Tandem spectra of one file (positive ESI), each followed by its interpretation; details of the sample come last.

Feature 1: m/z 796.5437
121.0652 172 [C8H9O+]
131.0708 94 [C6H11O3+]
133.0864 999 [C6H13O3+]
147.0810 159 [C10H11O+]
165.0916 198 [C10H13O2+]
175.0971 69 [C8H15O4+]
177.1129 239 [C8H17O4+]
233.1908 544 [C16H25O+]
259.2066 86 [C18H27O+]
277.2172 771 [C18H29O2+]
Annotation?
Likely formula C40H74O14 ([M+NH4]+, ion C40H78NO14+). Confidence 0.92. Observed at 338 s.
Possible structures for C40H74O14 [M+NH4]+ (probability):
  Triton X-100.13, CC(C)(C)CC(C)(C)c1ccc(OCCOCCOCCOCCOCCOCCOCCOCCOCCOCCOCCOCCOCCO)cc1, p=0.46
  CCCCCCCCc1ccc(OCCOCCOCCOCCOCCOCCOCCOCCOCCOCCOCCOCCOCCO)cc1, p=0.13
  something else, p=0.41

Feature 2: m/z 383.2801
121.0652 993 [C8H9O+]
133.0865 623
142.9391 307
165.0916 973 [C10H13O2+]
177.1126 119
183.1022 115 [C10H15O3+]
209.1181 297 [C12H17O3+]
233.1908 187 [C16H25O+]
271.1552 999 [C14H23O5+]
277.2170 202 [C18H29O2+]
What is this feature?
Composition C22H39O5+; not identified further. Class: Benzene and substituted derivatives. Confidence 1.00. Observed at 383 s.

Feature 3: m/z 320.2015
105.0703 999 [C8H9+]
225.1287 53 [C16H17O+ (loss of C6H9N)]
Identity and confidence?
Ion formula probably C22H26NO+. Confidence 0.63. Observed at 442 s.

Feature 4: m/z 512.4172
97.1015 54 [C7H13+]
111.1172 43 [C8H15+]
117.0914 72 [C6H13O2+]
133.0864 999 [C6H13O3+]
169.1957 50 [C12H25+]
177.1128 311 [C8H17O4+]
221.1394 41 [C10H21O5+]
257.2486 70 [C16H33O2+]
327.2028 102 [C14H31O8+]
495.3911 42 [C26H55O8+ (loss of NH3)]
Identity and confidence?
Likely formula C26H54O8 ([M+NH4]+, ion C26H58NO8+). Class: Organooxygen compounds. Confidence 0.92. Observed at 444 s.
Possible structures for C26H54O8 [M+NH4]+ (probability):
  Dodecylheptaglycol, CCCCCCCCCCCCOCCOCCOCCOCCOCCOCCOCCO, p=0.38
  CCCCCCCCCCC(C)OCCOCCOCCOCCOCCOCCOCCO (in silico), p=0.04
  CCCCCCCC(CCCC)OCCOCCOCCOCCOCCOCCOCCO, p=0.04
  something else, p=0.54

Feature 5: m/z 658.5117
97.1015 48 [C7H13+]
99.1171 31
111.1173 48 [C8H15+]
117.0916 109 [C6H13O2+]
131.0709 37
133.0865 999 [C6H13O3+]
177.1130 298 [C8H17O4+]
183.2116 37
221.1393 35
271.2646 36
What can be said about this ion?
Likely formula C33H68O11 ([M+NH4]+, ion C33H72NO11+). Class: Organooxygen compounds. Confidence 0.96. Observed at 465 s.
Possible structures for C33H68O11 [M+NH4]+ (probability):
  CC(C)CCCCCCCCCCOCCOCCOCCOCCOCCOCCOCCOCCOCCOCCO, p=0.24
  C13-Alcohol-10-ethoxylate, CCCCCCCCCCCCCOCCOCCOCCOCCOCCOCCOCCOCCOCCOCCO, p=0.20
  something else, p=0.56

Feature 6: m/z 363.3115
97.1015 48
107.0707 98
111.1173 34
133.0865 999
151.0972 153 [C6H15O4+]
177.1130 163
195.1236 473 [C8H19O5+]
What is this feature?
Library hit: 3,6,9,12-Tetraoxatetracosan-1-ol; C20H42O5; [M+H]+; O(CCOCCO)CCOCCOCCCCCCCCCCCC. Chain, branch and double-bond positions are not determined. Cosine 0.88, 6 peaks. Observed at 468 s.

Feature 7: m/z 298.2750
95.0858 26 [C7H11+]
97.1016 25 [C7H13+]
109.1014 29 [C8H13+]
111.1172 36 [C8H15+]
123.1172 37 [C9H15+]
137.1327 27 [C10H17+]
211.2066 497 [C14H27O+ (loss of C4H9NO)]
240.2332 211 [C15H30NO+ (loss of C3H6O)]
266.2498 52 [C17H32NO+ (loss of CH4O)]
298.2738 999 [C18H36NO2+ precursor]
Which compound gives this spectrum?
Composition C18H36NO2+; not identified further. Confidence 0.99. Observed at 490 s.

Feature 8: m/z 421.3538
97.1016 60 [C7H13+]
109.1018 36
111.1174 53 [C8H15+]
117.0915 31 [C6H13O2+]
133.0866 999
151.0972 83 [C6H15O4+]
177.1131 153
195.1237 70 [C8H19O5+]
239.1501 159 [C10H23O6+]
What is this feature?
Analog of Laureth-5 (CCCCCCCCCCCCOCCOCCOCCOCCOCCO); mass difference +14.0157, +CH2. So [M+H]+ of C23H48O6. The formula is firmer than the structure. Observed at 504 s.

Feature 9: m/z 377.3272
97.1015 57 [C7H13+]
107.0707 112 [C4H11O3+]
111.1173 32
133.0865 999
151.0972 149 [C6H15O4+]
177.1130 160
195.1237 466 [C8H19O5+]
377.3267 43 [C21H45O5+ precursor]
Identity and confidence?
Likely formula C21H44O5 ([M+H]+, ion C21H45O5+). Class: Organooxygen compounds. Confidence 0.99. Observed at 514 s.
Possible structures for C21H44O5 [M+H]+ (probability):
  2-[2-[2-(2-tridecoxyethoxy)ethoxy]ethoxy]ethanol, CCCCCCCCCCCCCOCCOCCOCCOCCO, p=0.30
  2-[2-[2-[2-(11-methyldodecoxy)ethoxy]ethoxy]ethoxy]ethanol, CC(C)CCCCCCCCCCOCCOCCOCCOCCO, p=0.06
  something else, p=0.64

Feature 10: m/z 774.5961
97.1014 93 [C7H13+]
111.1171 39
117.0914 118 [C6H13O2+]
131.0708 39
133.0865 999 [C6H13O3+]
175.0972 38
177.1130 253 [C8H17O4+]
184.0738 34
299.2951 34
Identity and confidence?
Likely formula C39H80O13 ([M+NH4]+, ion C39H84NO13+). Class: Organooxygen compounds. Confidence 0.97. Observed at 544 s.
Possible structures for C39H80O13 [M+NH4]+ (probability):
  CCCCCCCCCCCCCCCOCCOCCOCCOCCOCCOCCOCCOCCOCCOCCOCCOCCO, p=0.48
  something else, p=0.52

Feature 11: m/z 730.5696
97.1015 80 [C7H13+]
111.1173 54 [C8H15+]
117.0914 123 [C6H13O2+]
131.0709 59 [C6H11O3+]
133.0864 999 [C6H13O3+]
175.0974 34
177.1128 289 [C8H17O4+]
221.1394 44 [C10H21O5+]
730.5767 35 [C37H80NO12+ precursor]
Which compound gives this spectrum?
Likely formula C37H76O12 ([M+NH4]+, ion C37H80NO12+). Class: Organooxygen compounds. Confidence 0.92. Observed at 550 s.
Possible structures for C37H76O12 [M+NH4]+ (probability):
  CCCCCCCCCCCCCCCOCCOCCOCCOCCOCCOCCOCCOCCOCCOCCOCCO, p=0.51
  something else, p=0.49

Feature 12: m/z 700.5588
97.1014 79 [C7H13+]
111.1172 57 [C8H15+]
117.0913 118 [C6H13O2+]
131.0707 46 [C6H11O3+]
133.0863 999 [C6H13O3+]
135.1013 31
177.1128 303 [C8H17O4+]
184.0741 58
221.1379 34
700.5597 74 [C36H78NO11+ precursor]
Best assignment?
Likely formula C36H74O11 ([M+NH4]+, ion C36H78NO11+). Class: Organooxygen compounds. Confidence 0.99. Observed at 616 s.
Possible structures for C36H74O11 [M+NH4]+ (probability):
  CCCCCCCCCCCCCCCCOCCOCCOCCOCCOCCOCCOCCOCCOCCOCCO, p=0.50
  something else, p=0.50

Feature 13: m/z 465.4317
95.0858 266 [C7H11+]
97.1015 286 [C7H13+]
109.1016 636 [C8H13+]
111.1172 277 [C8H15+]
123.1174 397 [C9H15+]
125.1329 150 [C9H17+]
137.1330 259 [C10H17+]
151.1488 425 [C11H19+]
429.4119 178 [C30H53O+ (loss of 2 H2O)]
447.4231 999 [C30H55O2+ (loss of H2O)]
Which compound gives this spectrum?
Composition C30H57O3+; not identified further. Confidence 0.97. Observed at 661 s.

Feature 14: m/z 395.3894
95.0858 429 [C7H11+]
97.1015 712 [C7H13+]
109.1016 999 [C8H13+]
111.1172 845 [C8H15+]
123.1173 750 [C9H15+]
125.1329 288 [C9H17+]
137.1330 483 [C10H17+]
151.1487 792 [C11H19+]
165.1645 257 [C12H21+]
191.1802 257 [C14H23+]
Annotation?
Likely formula C26H50O2 ([M+H]+, ion C26H51O2+). Confidence 0.80. Observed at 662 s.

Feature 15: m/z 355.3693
324.3270 999 [C21H42NO+ (loss of CH5N)]
338.3428 195 [C22H44NO+ (loss of NH3)]
355.3695 938 [C22H47N2O+ precursor]
Identity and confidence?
Likely formula C22H46N2O ([M+H]+, ion C22H47N2O+). Confidence 1.00. Observed at 671 s.
Possible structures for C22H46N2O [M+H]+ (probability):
  N-[3-(methylamino)propyl]octadecanamide, CCCCCCCCCCCCCCCCCC(=O)NCCCNC, p=0.16
  something else, p=0.84

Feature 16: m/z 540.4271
123.1173 216 [C9H15+]
283.2644 77 [C18H35O2+]
300.2911 46 [C18H38NO2+]
340.3224 999 [C21H42NO2+]
366.3382 45 [C23H44NO2+]
540.4279 377 [C31H58NO6+ precursor]
What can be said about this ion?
Composition C31H58NO6+; not identified further. Class: Fatty Acyls. Confidence 0.99. Observed at 698 s.

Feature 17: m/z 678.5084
184.0297 999 [C8H9O3P+•]
659.6626 42
660.6089 102
661.4337 223
What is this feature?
Composition C36H73NO8P+; not identified further. Class: Glycerophospholipids. Confidence 0.99. Observed at 800 s.

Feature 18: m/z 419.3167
95.0857 236 [C7H11+]
109.1014 486 [C8H13+]
123.0417 172
123.0810 449 [C8H11O+]
123.1169 310 [C9H15+]
137.1328 173 [C10H17+]
149.0238 999 [C8H5O3+]
197.0793 169
401.3046 241
419.3203 834 [C26H43O4+ precursor]
Which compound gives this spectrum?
Composition C26H43O4+; not identified further. Confidence 0.99. Observed at 812 s.

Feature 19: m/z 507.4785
95.0859 260 [C7H11+]
97.1015 316 [C7H13+]
109.1016 641 [C8H13+]
111.0808 198 [C7H11O+]
111.1172 297 [C8H15+]
123.1173 409 [C9H15+]
137.1331 254 [C10H17+]
151.1488 354 [C11H19+]
489.4704 999 [C33H61O2+ (loss of H2O)]
507.4756 198 [C33H63O3+ precursor]
Best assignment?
Composition C33H63O3+; not identified further. Confidence 0.98. Observed at 813 s.

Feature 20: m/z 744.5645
184.0741 87
244.2283 108 [C14H30NO2+]
306.3171 84 [C21H40N+]
324.3276 143 [C21H42NO+]
532.5109 82 [C35H66NO2+]
550.5215 999 [C35H68NO3+]
568.5336 50 [C35H70NO4+]
What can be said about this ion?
Likely formula C41H77NO10 ([M+H]+, ion C41H78NO10+). Class: Sphingolipids. Confidence 0.93. Observed at 823 s.
Possible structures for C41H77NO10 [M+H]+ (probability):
  CCCCCCCCCCCCC(O)C(=O)NC(COC1OC(C(=O)O)C(O)C(O)C1O)C(O)CCCCCCCCCC1CC1CCCCCC, p=0.50
  something else, p=0.50

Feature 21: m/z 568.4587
123.1173 219 [C9H15+]
311.2959 81 [C20H39O2+]
328.3223 40
368.3538 999 [C23H46NO2+]
394.3694 45 [C25H48NO2+]
568.4589 351 [C33H62NO6+ precursor]
Which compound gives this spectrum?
Ion formula probably C33H62NO6+. Confidence 0.85. Observed at 830 s.

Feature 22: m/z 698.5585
184.0740 41
252.2696 181 [C17H34N+]
264.2697 999 [C18H34N+]
272.2594 44 [C16H34NO2+]
282.2803 82 [C18H36NO+]
506.4948 53 [C33H64NO2+]
518.4951 162 [C34H64NO2+]
520.5106 64 [C34H66NO2+]
536.5059 49 [C34H66NO3+]
Annotation?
Lipid: HexCer 18:1;O2/16:1 (C40H75NO8, [M+H]+). Double-bond positions are not determined. Observed at 840 s.

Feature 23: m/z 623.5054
91.0545 310 [C7H7+]
93.0702 360 [C7H9+]
95.0859 607 [C7H11+]
109.1017 361 [C8H13+]
119.0860 365 [C9H11+]
121.1017 424 [C9H13+]
131.0861 356 [C10H11+]
135.1174 317 [C10H15+]
339.2910 999 [C21H39O3+]
623.5033 596 [C41H67O4+ precursor]
Which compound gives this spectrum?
Likely formula C41H68O5 ([M+H-H2O]+, ion C41H67O4+). Class: Glycerolipids. Confidence 0.95. Observed at 843 s.

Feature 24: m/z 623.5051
91.0545 416 [C7H7+]
93.0702 361 [C7H9+]
95.0859 593 [C7H11+]
105.0703 279 [C8H9+]
109.1016 406 [C8H13+]
117.0704 262 [C9H9+]
119.0860 319 [C9H11+]
131.0860 340 [C10H11+]
145.1018 237 [C11H13+]
623.5056 999 [C41H67O4+ precursor]
Best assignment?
Composition C41H67O4+; not identified further. Class: Glycerolipids. Confidence 0.98. Observed at 884 s.

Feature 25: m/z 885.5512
187.1483 65 [C14H19+]
269.2278 135 [C20H29+]
283.0200 76
287.2397 149
313.2466 124
313.2760 114 [C19H37O3+]
339.2903 350 [C21H39O3+]
343.2631 166 [C23H35O2+]
369.2814 350 [C25H37O2+]
625.5206 999
What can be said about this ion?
Likely formula C47H81O13P ([M+H]+, ion C47H82O13P+). Class: Glycerophospholipids. Confidence 0.94. Observed at 918 s.

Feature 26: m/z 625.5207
91.0545 300 [C7H7+]
95.0858 629 [C7H11+]
105.0703 274 [C8H9+]
109.1016 367 [C8H13+]
119.0860 366 [C9H11+]
121.1017 319 [C9H13+]
133.1017 269 [C10H13+]
203.1804 301 [C15H23+]
339.2908 999 [C21H39O3+]
625.5212 803 [C41H69O4+ precursor]
Which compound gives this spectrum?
Composition C41H69O4+; not identified further. Class: Glycerolipids. Confidence 0.98. Observed at 920 s.

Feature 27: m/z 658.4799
146.9824 494 [C2H5NaO4P+]
453.4321 647 [C29H57O3+]
475.4141 154 [C29H56NaO3+]
599.4070 999 [C31H61NaO7P+ (loss of C3H9N)]
658.4783 121 [C34H70NNaO7P+ precursor]
What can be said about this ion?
Likely formula C34H70NO7P ([M+Na]+, ion C34H70NNaO7P+). Class: Glycerophospholipids. Confidence 0.97. Observed at 927 s.

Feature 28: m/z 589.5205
95.0859 411 [C7H11+]
97.1015 274 [C7H13+]
109.1016 286 [C8H13+]
111.1173 173 [C8H15+]
121.1017 292 [C9H13+]
135.1174 303 [C10H15+]
149.1332 160 [C11H17+]
251.2381 186 [C17H31O+]
265.2539 172 [C18H33O+]
589.5208 999 [C38H69O4+ precursor]
What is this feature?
Composition C38H69O4+; not identified further. Class: Glycerolipids. Confidence 0.99. Observed at 970 s.

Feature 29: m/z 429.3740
149.0966 63 [C10H13O+]
163.1123 187 [C11H15O+]
165.0915 999 [C10H13O2+]
177.0915 87 [C11H13O2+]
191.1073 104 [C12H15O2+]
205.1230 135 [C13H17O2+]
219.1387 112 [C14H19O2+]
233.1543 68 [C15H21O2+]
401.3425 62 [C27H45O2+ (loss of C2H4)]
429.3742 649 [C29H49O2+ precursor]
What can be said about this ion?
Composition C29H49O2+; not identified further. Class: Prenol lipids. Confidence 0.98. Observed at 971 s.

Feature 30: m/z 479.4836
95.0859 445 [C7H11+]
97.1016 872 [C7H13+]
109.1016 999 [C8H13+]
111.1173 944 [C8H15+]
123.1174 713 [C9H15+]
125.1331 419 [C9H17+]
127.1124 184 [C8H15O+]
137.1331 495 [C10H17+]
151.1488 761 [C11H19+]
165.1644 194 [C12H21+]
What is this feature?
The ion is best explained as C32H63O2+. Observed at 990 s.

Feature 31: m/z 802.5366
146.9824 528 [C2H5NaO4P+]
313.2754 82 [C19H37O3+]
487.2245 42 [C25H37NaO6P+]
597.4902 164
619.4723 999
743.4650 138 [C41H69NaO8P+ (loss of C3H9N)]
What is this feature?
Likely formula C44H78NO8P ([M+Na]+, ion C44H78NNaO8P+). Class: Glycerophospholipids. Confidence 0.99. Observed at 1066 s.

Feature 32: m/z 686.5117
146.9822 705 [C2H5NaO4P+]
481.4631 721 [C31H61O3+]
503.4449 193 [C31H60NaO3+]
627.4379 999 [C33H65NaO7P+ (loss of C3H9N)]
686.5171 52 [C36H74NNaO7P+ precursor]
What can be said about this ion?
Likely formula C36H74NO7P ([M+Na]+, ion C36H74NNaO7P+). Class: Glycerophospholipids. Confidence 0.95. Observed at 1069 s.

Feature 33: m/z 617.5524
95.0858 457 [C7H11+]
97.1015 185 [C7H13+]
107.0859 63 [C8H11+]
109.1016 306 [C8H13+]
111.1172 81 [C8H15+]
121.1016 148 [C9H13+]
123.1173 162 [C9H15+]
135.1174 113 [C10H15+]
137.1330 80 [C10H17+]
617.5512 999 [C40H73O4+ precursor]
Which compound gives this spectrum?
Composition C40H73O4+; not identified further. Class: Glycerolipids. Confidence 0.94. Observed at 1102 s.

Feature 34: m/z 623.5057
91.0544 311 [C7H7+]
93.0701 354 [C7H9+]
95.0858 524 [C7H11+]
109.1015 289 [C8H13+]
119.0859 293 [C9H11+]
121.1016 411 [C9H13+]
131.0859 327 [C10H11+]
339.2905 999 [C21H39O3+]
511.2623 272
623.5026 470 [C41H67O4+ precursor]
What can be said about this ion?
Composition C41H67O4+; not identified further. Class: Glycerolipids. Confidence 0.96. Observed at 1106 s.

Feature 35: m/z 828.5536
146.9825 681 [C2H5NaO4P+]
184.0742 64
441.2398 56
623.5062 262
645.4882 999
769.4810 92 [C43H71NaO8P+ (loss of C3H9N)]
Best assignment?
Likely formula C46H80NO8P ([M+Na]+, ion C46H80NNaO8P+). Class: Glycerophospholipids. Confidence 0.98. Observed at 1107 s.

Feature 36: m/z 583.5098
93.0701 216 [C7H9+]
95.0858 368 [C7H11+]
97.0651 239 [C6H9O+]
97.1015 153 [C7H13+]
107.0859 198 [C8H11+]
109.1014 248 [C8H13+]
121.1016 299 [C9H13+]
135.1173 197 [C10H15+]
279.2693 999 [C19H35O+]
583.5090 263 [C39H67O3+ precursor]
Annotation?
Ion formula probably C39H67O3+. Confidence 0.51. Observed at 1234 s.

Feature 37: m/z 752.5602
93.0703 115 [C7H9+]
95.0859 196 [C7H11+]
97.1015 360 [C7H13+]
99.1172 122 [C7H15+]
109.1016 126 [C8H13+]
111.1173 180 [C8H15+]
121.1017 133 [C9H13+]
184.0743 125 [C5H15NO4P+]
356.2966 365 [C24H38NO+]
611.5424 999 [C41H71O3+]
What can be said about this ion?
Composition C43H79NO7P+; not identified further. Class: Glycerophospholipids. Confidence 0.99. Observed at 1257 s.

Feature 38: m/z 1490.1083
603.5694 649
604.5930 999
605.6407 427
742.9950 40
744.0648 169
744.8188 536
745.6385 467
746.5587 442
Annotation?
Unassigned. Observed at 1281 s.

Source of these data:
Organism: Homo sapiens
Mass spectrometer: LTQ Orbitrap Velos
Time: 24 h
Material: cells
Strain: HEK293T-ACE2
Treatment: SARS-CoV-2 infection (USA-WA1/2020)
Study: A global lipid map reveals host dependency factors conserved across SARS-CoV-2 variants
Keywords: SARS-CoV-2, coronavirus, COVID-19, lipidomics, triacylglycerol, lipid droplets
